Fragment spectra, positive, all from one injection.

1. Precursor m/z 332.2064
55.055 (79, C4H7+), 57.070 (22), 73.065 (33), 81.070 (28), 83.049 (999, C5H7O+), 84.053 (30), 91.054 (22), 95.086 (36), 101.060 (86, C5H9O2+), 109.101 (22), 115.076 (244, C6H11O2+), 183.102 (103, C10H15O3+), 284.295 (38), 291.193 (84)
Annotation: Likely formula C16H26O6 ([M+NH4]+, ion C16H30NO6+). This ion alone may not settle the call. Confidence 0.92. RT 4.3 min.

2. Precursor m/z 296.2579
57.070 (348, C4H9+), 67.055 (451, C5H7+), 69.070 (418, C5H9+), 71.086 (383, C5H11+), 81.070 (810, C6H9+), 83.086 (294, C6H11+), 93.070 (307, C7H9+), 95.086 (836, C7H11+), 109.101 (582, C8H13+), 121.101 (380, C9H13+), 123.117 (310, C9H15+), 135.117 (341, C10H15+), 153.128 (306, C10H17O+), 279.232 (999, C18H31O2+ (NH3 lost))
Annotation: The ion is C18H34NO2+. Confidence 0.99. RT 4.3 min.

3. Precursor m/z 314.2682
55.055 (262, C4H7+), 57.070 (388, C4H9+), 67.055 (306, C5H7+), 69.070 (436, C5H9+), 81.070 (601, C6H9+), 83.049 (999, C5H7O+), 95.086 (548, C7H11+), 97.065 (310, C6H9O+), 97.101 (293, C7H13+), 109.101 (462, C8H13+), 123.117 (262, C9H15+), 251.202 (273, C16H27O2+ (C2H9NO lost)), 279.232 (322, C18H31O2+ (H2O + NH3 lost)), 296.294 (969)
Annotation: Likely formula C18H32O3 ([M+NH4]+, ion C18H36NO3+). Confidence 0.94. RT 4.3 min.

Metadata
Source given for the study: environmental samples
Instrument: Q Exactive
Preparation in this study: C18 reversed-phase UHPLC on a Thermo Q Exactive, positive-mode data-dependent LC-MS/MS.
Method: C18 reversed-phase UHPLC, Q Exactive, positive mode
Title: EMP 500 Metabolomics
